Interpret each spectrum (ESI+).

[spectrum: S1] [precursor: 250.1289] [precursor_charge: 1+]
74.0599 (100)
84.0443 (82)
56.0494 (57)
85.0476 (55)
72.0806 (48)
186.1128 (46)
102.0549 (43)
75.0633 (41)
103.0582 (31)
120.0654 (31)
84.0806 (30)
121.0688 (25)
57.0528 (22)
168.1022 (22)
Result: Likely formula C10H19NO6 ([M+H]+, ion C10H20NO6+). Likely class: Carboxylic acids and derivatives. (p = 0.97). Retention time: 1.0 min.
Fragment ions: 186.1128 = C9H16NO3+ (loss of CH2O2 + H2O) | 168.1022 = C9H14NO2+ (loss of CH6O4) | 120.0654 = C4H10NO3+ | 102.0549 = C4H8NO2+ | 84.0806 = C5H10N+ | 84.0443 = C4H6NO+ | 74.0599 = C3H8NO+ | 72.0806 = C4H10N+ | 56.0494 = C3H6N+
Structure candidates for C10H19NO6 [M+H]+, most likely first: Conagenin, CC(O)C(C)C(O)C(=O)NC(C)(CO)C(=O)O (18%) | CC(C)C(NC(=O)C(O)C(O)C(C)O)C(=O)O (in silico) (5%) | CC(C)C(NC(=O)CC(O)C(O)CO)C(=O)O (in silico) (5%) | none of these (72%)

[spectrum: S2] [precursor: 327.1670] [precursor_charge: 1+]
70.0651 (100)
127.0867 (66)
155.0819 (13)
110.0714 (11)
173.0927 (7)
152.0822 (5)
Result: Likely formula C14H22N4O5 ([M+H]+, ion C14H23N4O5+). Likely class: Polypeptides. (p = 0.99). Retention time: 1.1 min.
Fragment ions: 173.0927 = C7H13N2O3+ | 155.0819 = C7H11N2O2+ | 152.0822 = C7H10N3O+ | 127.0867 = C6H11N2O+ | 110.0714 = C5H8N3+ | 70.0651 = C4H8N+
Structure candidates for C14H22N4O5 [M+H]+, most likely first: NCC(=O)N1CCCC1C(=O)N1CCCC1C(=O)NCC(=O)O (in silico) (15%) | none of these (85%)

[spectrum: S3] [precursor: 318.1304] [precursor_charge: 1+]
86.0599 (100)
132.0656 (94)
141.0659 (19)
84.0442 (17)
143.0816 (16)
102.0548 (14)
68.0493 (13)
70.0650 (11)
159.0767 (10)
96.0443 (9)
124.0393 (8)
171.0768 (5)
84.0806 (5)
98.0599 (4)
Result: Likely formula C12H19N3O7 ([M+H]+, ion C12H20N3O7+). Likely class: Carboxylic acids and derivatives. (p = 1.00). Retention time: 1.0 min.
Fragment ions: 171.0768 = C7H11N2O3+ | 159.0767 = C6H11N2O3+ | 143.0816 = C6H11N2O2+ | 141.0659 = C6H9N2O2+ | 132.0656 = C5H10NO3+ | 124.0393 = C6H6NO2+ | 102.0548 = C4H8NO2+ | 98.0599 = C5H8NO+ | 96.0443 = C5H6NO+ | 86.0599 = C4H8NO+ | 84.0806 = C5H10N+ | 84.0442 = C4H6NO+ | 70.0650 = C4H8N+ | 68.0493 = C4H6N+
Structure candidates for C12H19N3O7 [M+H]+, most likely first: NCC(=O)NC(CCC(=O)O)C(=O)N1CC(O)CC1C(=O)O (in silico) (13%) | NC(CCC(=O)O)C(=O)NCC(=O)N1CC(O)CC1C(=O)O (in silico) (3%) | none of these (84%)

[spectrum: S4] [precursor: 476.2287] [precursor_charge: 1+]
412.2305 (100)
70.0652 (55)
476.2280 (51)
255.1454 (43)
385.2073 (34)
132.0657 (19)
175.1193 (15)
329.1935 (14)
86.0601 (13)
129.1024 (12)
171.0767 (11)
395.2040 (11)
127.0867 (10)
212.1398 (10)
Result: Likely formula C18H33N7O6S ([M+H]+, ion C18H34N7O6S+). Likely class: Polypeptides. (p = 0.96). Retention time: 1.1 min.
Fragment ions: 476.2280 = precursor | 412.2305 = C17H30N7O5+ (loss of CH4OS) | 395.2040 = C17H27N6O5+ (loss of CH7NOS) | 385.2073 = C17H29N4O6+ (loss of CH5N3S) | 329.1935 = C13H25N6O4+ | 255.1454 = C11H19N4O3+ | 212.1398 = C10H18N3O2+ | 175.1193 = C6H15N4O2+ | 171.0767 = C7H11N2O3+ | 132.0657 = C5H10NO3+ | 129.1024 = C6H13N2O+ | 127.0867 = C6H11N2O+ | 86.0601 = C4H8NO+ | 70.0652 = C4H8N+

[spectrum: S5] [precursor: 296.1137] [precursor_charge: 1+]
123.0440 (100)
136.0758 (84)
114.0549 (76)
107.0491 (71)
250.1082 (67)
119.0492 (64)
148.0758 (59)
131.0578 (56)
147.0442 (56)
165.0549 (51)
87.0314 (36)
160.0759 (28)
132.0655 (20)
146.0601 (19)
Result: The ion is C14H18NO6+. Likely class: Carboxylic acids and derivatives. (p = 0.99). Retention time: 0.9 min.
Fragment ions: 250.1082 = C13H16NO4+ (loss of CH2O2) | 165.0549 = C9H9O3+ | 160.0759 = C10H10NO+ | 148.0758 = C9H10NO+ | 147.0442 = C9H7O2+ | 146.0601 = C9H8NO+ | 136.0758 = C8H10NO+ | 132.0655 = C5H10NO3+ | 123.0440 = C7H7O2+ | 119.0492 = C8H7O+ | 114.0549 = C5H8NO2+ | 107.0491 = C7H7O+

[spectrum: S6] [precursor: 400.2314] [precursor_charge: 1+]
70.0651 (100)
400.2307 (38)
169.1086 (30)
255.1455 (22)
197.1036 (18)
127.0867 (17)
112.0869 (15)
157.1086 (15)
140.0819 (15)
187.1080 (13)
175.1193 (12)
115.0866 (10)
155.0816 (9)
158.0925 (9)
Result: Likely formula C16H29N7O5 ([M+H]+, ion C16H30N7O5+). Likely class: Polypeptides. (p = 0.93). Retention time: 1.1 min.
Fragment ions: 400.2307 = precursor | 255.1455 = C11H19N4O3+ | 197.1036 = C8H13N4O2+ | 187.1080 = C8H15N2O3+ | 175.1193 = C6H15N4O2+ | 169.1086 = C7H13N4O+ | 158.0925 = C6H12N3O2+ | 157.1086 = C6H13N4O+ | 155.0816 = C7H11N2O2+ | 140.0819 = C6H10N3O+ | 127.0867 = C6H11N2O+ | 115.0866 = C5H11N2O+ | 112.0869 = C5H10N3+ | 70.0651 = C4H8N+

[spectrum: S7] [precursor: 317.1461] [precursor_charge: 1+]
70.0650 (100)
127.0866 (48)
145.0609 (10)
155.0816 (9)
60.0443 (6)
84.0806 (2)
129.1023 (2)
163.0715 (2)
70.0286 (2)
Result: Likely formula C12H20N4O6 ([M+H]+, ion C12H21N4O6+). Likely class: Polypeptides. (p = 0.97). Retention time: 1.1 min.
Fragment ions: 155.0816 = C7H11N2O2+ | 145.0609 = C5H9N2O3+ | 127.0866 = C6H11N2O+ | 70.0650 = C4H8N+ | 60.0443 = C2H6NO+
Structure candidates for C12H20N4O6 [M+H]+, most likely first: NCC(=O)N1CCCC1C(=O)NC(CO)C(=O)NCC(=O)O (in silico) (14%) | none of these (86%)

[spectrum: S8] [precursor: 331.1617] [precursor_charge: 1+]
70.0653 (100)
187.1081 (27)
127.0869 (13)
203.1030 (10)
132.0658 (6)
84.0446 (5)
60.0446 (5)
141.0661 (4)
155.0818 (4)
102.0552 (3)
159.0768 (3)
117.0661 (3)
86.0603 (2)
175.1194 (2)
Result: Likely formula C13H22N4O6 ([M+H]+, ion C13H23N4O6+). Likely class: Polypeptides. (p = 0.95). Retention time: 1.1 min.
Fragment ions: 203.1030 = C8H15N2O4+ | 187.1081 = C8H15N2O3+ | 141.0661 = C6H9N2O2+ | 132.0658 = C5H10NO3+ | 127.0869 = C6H11N2O+ | 84.0446 = C4H6NO+ | 70.0653 = C4H8N+ | 60.0446 = C2H6NO+

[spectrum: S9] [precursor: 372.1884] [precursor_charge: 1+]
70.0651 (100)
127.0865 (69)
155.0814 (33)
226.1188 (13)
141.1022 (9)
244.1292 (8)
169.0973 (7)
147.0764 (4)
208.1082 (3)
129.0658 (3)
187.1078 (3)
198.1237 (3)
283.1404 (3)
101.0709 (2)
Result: Likely formula C15H25N5O6 ([M+H]+, ion C15H26N5O6+). Likely class: Polypeptides. (p = 1.00). Retention time: 1.1 min.
Fragment ions: 244.1292 = C10H18N3O4+ | 226.1188 = C10H16N3O3+ | 169.0973 = C8H13N2O2+ | 155.0814 = C7H11N2O2+ | 141.1022 = C7H13N2O+ | 127.0865 = C6H11N2O+ | 70.0651 = C4H8N+
Structure candidates for C15H25N5O6 [M+H]+, most likely first: CC(NC(=O)CNC(=O)C(C)NC(=O)C1CCCN1C(=O)CN)C(=O)O (47%) | none of these (53%)

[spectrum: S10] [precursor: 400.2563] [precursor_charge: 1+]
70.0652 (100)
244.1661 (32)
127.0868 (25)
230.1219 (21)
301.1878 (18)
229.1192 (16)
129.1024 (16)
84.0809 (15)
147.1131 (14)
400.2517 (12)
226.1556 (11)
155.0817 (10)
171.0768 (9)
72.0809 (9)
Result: Likely formula C18H33N5O5 ([M+H]+, ion C18H34N5O5+). (p = 0.95). Retention time: 1.1 min.
Fragment ions: 400.2517 = precursor | 301.1878 = C13H25N4O4+ (loss of C5H9NO) | 244.1661 = C11H22N3O3+ | 229.1192 = C10H17N2O4+ | 226.1556 = C11H20N3O2+ | 171.0768 = C7H11N2O3+ | 155.0817 = C7H11N2O2+ | 147.1131 = C6H15N2O2+ | 129.1024 = C6H13N2O+ | 127.0868 = C6H11N2O+ | 84.0809 = C5H10N+ | 72.0809 = C4H10N+ | 70.0652 = C4H8N+
Structure candidates for C18H33N5O5 [M+H]+, most likely first: CC(C)C(N)C(=O)NCC(=O)N1CCCC1C(=O)NC(CCCCN)C(=O)O (in silico) (20%) | none of these (80%)

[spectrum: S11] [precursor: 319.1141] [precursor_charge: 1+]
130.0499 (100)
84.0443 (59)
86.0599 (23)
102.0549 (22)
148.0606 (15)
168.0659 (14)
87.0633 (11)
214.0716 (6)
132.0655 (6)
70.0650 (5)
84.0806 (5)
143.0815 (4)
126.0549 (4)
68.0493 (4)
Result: Likely formula C12H18N2O8 ([M+H]+, ion C12H19N2O8+). Likely class: Carboxylic acids and derivatives. (p = 0.94). Retention time: 1.0 min.
Fragment ions: 214.0716 = C9H12NO5+ | 168.0659 = C8H10NO3+ | 148.0606 = C5H10NO4+ | 143.0815 = C6H11N2O2+ | 132.0655 = C5H10NO3+ | 130.0499 = C5H8NO3+ | 102.0549 = C4H8NO2+ | 86.0599 = C4H8NO+ | 84.0806 = C5H10N+ | 84.0443 = C4H6NO+ | 70.0650 = C4H8N+
Structure candidates for C12H18N2O8 [M+H]+, most likely first: CC(=O)NC(CCC(=O)NC(CCC(=O)O)C(=O)O)C(=O)O (in silico) (19%) | CC(=O)NC(CCC(=O)O)C(=O)NC(CCC(=O)O)C(=O)O (4%) | none of these (77%)

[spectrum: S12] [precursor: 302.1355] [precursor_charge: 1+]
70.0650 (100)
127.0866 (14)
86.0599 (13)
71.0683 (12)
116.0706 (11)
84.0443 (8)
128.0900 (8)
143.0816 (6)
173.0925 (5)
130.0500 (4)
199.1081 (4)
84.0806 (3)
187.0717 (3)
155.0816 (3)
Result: Likely formula C12H19N3O6 ([M+H]+, ion C12H20N3O6+). (p = 0.99). Retention time: 1.1 min.
Fragment ions: 173.0925 = C7H13N2O3+ | 143.0816 = C6H11N2O2+ | 130.0500 = C5H8NO3+ | 127.0866 = C6H11N2O+ | 116.0706 = C5H10NO2+ | 86.0599 = C4H8NO+ | 84.0443 = C4H6NO+ | 70.0650 = C4H8N+
Structure candidates for C12H19N3O6 [M+H]+, most likely first: Glypromate, NCC(=O)N1CCCC1C(=O)NC(CCC(=O)O)C(=O)O (41%) | Pro-Gly-Glu, O=C(O)CCC(NC(=O)CNC(=O)C1CCCN1)C(=O)O (9%) | NCC(=O)N1CC(O)CC1C(=O)N1CC(O)CC1C(=O)O (3%) | O=C(NCC(=O)N1CC(O)CC1C(=O)O)C1CC(O)CN1 (3%) | Gly-Glu-Pro, NCC(=O)NC(CCC(=O)O)C(=O)N1CCCC1C(=O)O (3%) | none of these (41%)

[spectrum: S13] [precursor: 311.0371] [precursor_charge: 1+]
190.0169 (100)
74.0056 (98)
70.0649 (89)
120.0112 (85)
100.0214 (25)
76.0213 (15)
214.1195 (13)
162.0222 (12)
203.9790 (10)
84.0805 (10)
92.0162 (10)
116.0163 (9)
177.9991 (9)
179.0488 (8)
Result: Likely formula C9H14N2O6S2 ([M+H]+, ion C9H15N2O6S2+). Likely class: Carboxylic acids and derivatives. (p = 0.91). Retention time: 1.0 min.
Fragment ions: 203.9790 = C6H6NO3S2+ | 190.0169 = C6H8NO4S+ | 179.0488 = C5H11N2O3S+ | 177.9991 = C5H8NO2S2+ | 162.0222 = C5H8NO3S+ | 120.0112 = C3H6NO2S+ | 116.0163 = C4H6NOS+ | 100.0214 = C4H6NS+ | 92.0162 = C2H6NOS+ | 84.0805 = C5H10N+ | 76.0213 = C2H6NS+ | 74.0056 = C2H4NS+ | 70.0649 = C4H8N+

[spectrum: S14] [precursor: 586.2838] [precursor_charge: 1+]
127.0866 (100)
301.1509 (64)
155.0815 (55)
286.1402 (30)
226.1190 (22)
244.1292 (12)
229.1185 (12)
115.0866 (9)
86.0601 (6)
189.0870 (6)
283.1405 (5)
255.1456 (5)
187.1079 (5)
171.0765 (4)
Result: Likely formula C24H39N7O10 ([M+H]+, ion C24H40N7O10+). (p = 0.92). Retention time: 1.1 min.
Fragment ions: 301.1509 = C12H21N4O5+ | 283.1405 = C12H19N4O4+ | 255.1456 = C11H19N4O3+ | 244.1292 = C10H18N3O4+ | 229.1185 = C10H17N2O4+ | 226.1190 = C10H16N3O3+ | 189.0870 = C7H13N2O4+ | 187.1079 = C8H15N2O3+ | 171.0765 = C7H11N2O3+ | 155.0815 = C7H11N2O2+ | 127.0866 = C6H11N2O+ | 115.0866 = C5H11N2O+ | 86.0601 = C4H8NO+

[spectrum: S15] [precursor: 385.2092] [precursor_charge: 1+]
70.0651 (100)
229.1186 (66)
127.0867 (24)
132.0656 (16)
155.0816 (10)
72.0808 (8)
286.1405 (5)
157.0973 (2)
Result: Likely formula C17H28N4O6 ([M+H]+, ion C17H29N4O6+). (p = 0.99). Retention time: 0.9 min.
Fragment ions: 286.1405 = C12H20N3O5+ (loss of C5H9NO) | 229.1186 = C10H17N2O4+ | 155.0816 = C7H11N2O2+ | 132.0656 = C5H10NO3+ | 127.0867 = C6H11N2O+ | 72.0808 = C4H10N+ | 70.0651 = C4H8N+
Structure candidates for C17H28N4O6 [M+H]+, most likely first: CC(C)C(N)C(=O)NCC(=O)N1CCCC1C(=O)N1CC(O)CC1C(=O)O (in silico) (19%) | none of these (81%)

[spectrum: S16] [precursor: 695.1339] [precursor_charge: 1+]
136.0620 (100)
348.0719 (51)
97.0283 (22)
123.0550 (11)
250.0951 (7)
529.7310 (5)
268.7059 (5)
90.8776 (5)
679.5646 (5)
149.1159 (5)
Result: The ion is C20H29N10O14P2+. (p = 0.99). Retention time: 1.0 min.
Fragment ions: 136.0620 = C5H6N5+ | 123.0550 = C6H7N2O+ | 97.0283 = C5H5O2+

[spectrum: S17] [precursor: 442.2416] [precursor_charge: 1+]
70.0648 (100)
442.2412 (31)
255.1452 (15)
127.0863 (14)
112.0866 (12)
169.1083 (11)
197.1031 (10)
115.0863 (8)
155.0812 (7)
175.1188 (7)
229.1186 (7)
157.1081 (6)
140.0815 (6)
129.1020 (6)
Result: Likely formula C18H31N7O6 ([M+H]+, ion C18H32N7O6+). Likely class: Polypeptides. (p = 0.96). Retention time: 1.1 min.
Fragment ions: 442.2412 = precursor | 255.1452 = C11H19N4O3+ | 229.1186 = C10H17N2O4+ | 197.1031 = C8H13N4O2+ | 175.1188 = C6H15N4O2+ | 169.1083 = C7H13N4O+ | 157.1081 = C6H13N4O+ | 155.0812 = C7H11N2O2+ | 140.0815 = C6H10N3O+ | 129.1020 = C6H13N2O+ | 127.0863 = C6H11N2O+ | 115.0863 = C5H11N2O+ | 112.0866 = C5H10N3+ | 70.0648 = C4H8N+

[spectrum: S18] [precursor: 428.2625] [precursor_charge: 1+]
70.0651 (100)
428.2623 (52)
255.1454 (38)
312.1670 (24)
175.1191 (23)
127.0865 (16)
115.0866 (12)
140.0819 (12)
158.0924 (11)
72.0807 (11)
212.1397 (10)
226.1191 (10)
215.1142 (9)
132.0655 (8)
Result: Likely formula C18H33N7O5 ([M+H]+, ion C18H34N7O5+). Likely class: Polypeptides. (p = 0.94). Retention time: 1.1 min.
Fragment ions: 428.2623 = precursor | 312.1670 = C13H22N5O4+ | 255.1454 = C11H19N4O3+ | 226.1191 = C10H16N3O3+ | 215.1142 = C8H15N4O3+ | 212.1397 = C10H18N3O2+ | 175.1191 = C6H15N4O2+ | 158.0924 = C6H12N3O2+ | 140.0819 = C6H10N3O+ | 132.0655 = C5H10NO3+ | 127.0865 = C6H11N2O+ | 115.0866 = C5H11N2O+ | 72.0807 = C4H10N+ | 70.0651 = C4H8N+
Structure candidates for C18H33N7O5 [M+H]+, most likely first: CC(C)C(N)C(=O)NCC(=O)N1CCCC1C(=O)NC(CCCNC(=N)N)C(=O)O (in silico) (11%) | none of these (89%)

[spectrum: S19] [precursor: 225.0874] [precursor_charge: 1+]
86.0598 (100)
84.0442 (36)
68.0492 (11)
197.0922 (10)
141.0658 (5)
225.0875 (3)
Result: The ion is C10H13N2O4+. (p = 1.00). Retention time: 0.9 min.
Fragment ions: 225.0875 = precursor | 197.0922 = C9H13N2O3+ (loss of CO) | 141.0658 = C6H9N2O2+ (loss of C4H4O2) | 86.0598 = C4H8NO+ | 84.0442 = C4H6NO+ | 68.0492 = C4H6N+
Structure candidates, most likely first: O=C(O)CCC1NC(=O)C2CC(O)CN2C1=O as [M+H-H2O]+ (in silico) (18%) | O=C1CC2C(=O)N3CC(O)CC3C(=O)N2C1 as [M+H]+ (5%) | none of these (77%)

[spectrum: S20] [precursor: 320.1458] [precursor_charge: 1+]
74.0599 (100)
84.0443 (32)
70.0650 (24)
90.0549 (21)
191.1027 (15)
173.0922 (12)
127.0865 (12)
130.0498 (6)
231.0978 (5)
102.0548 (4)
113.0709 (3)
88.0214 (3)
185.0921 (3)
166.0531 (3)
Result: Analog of gamma-Glu-Thr-Gly (CC(O)C(NC(=O)CCC(N)C(=O)O)C(=O)NCC(=O)O); mass difference +14.0157, +CH2. 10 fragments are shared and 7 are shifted. So [M+H]+ of C12H21N3O7. Most simply one more CH2 (methylated form or homolog), position undetermined. Treat the relationship as a lead only. Retention time: 1.1 min.
Fragment ions: 231.0978 = C9H15N2O5+ (loss of C3H7NO2) | 191.1027 = C7H15N2O4+ | 185.0921 = C8H13N2O3+ | 173.0922 = C7H13N2O3+ | 130.0498 = C5H8NO3+ | 127.0865 = C6H11N2O+ | 113.0709 = C5H9N2O+ | 102.0548 = C4H8NO2+ | 90.0549 = C3H8NO2+ | 84.0443 = C4H6NO+ | 74.0599 = C3H8NO+ | 70.0650 = C4H8N+

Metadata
Organism: Burkholderia
MS platform: Orbitrap ID-X
Study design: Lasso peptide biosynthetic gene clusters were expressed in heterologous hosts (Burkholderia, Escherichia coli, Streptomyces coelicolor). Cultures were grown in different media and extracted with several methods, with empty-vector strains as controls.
Sample: medium: 2S4G; method: Orbitrap ID-X LC-MS/MS; extract: methanol pellet extraction
Study: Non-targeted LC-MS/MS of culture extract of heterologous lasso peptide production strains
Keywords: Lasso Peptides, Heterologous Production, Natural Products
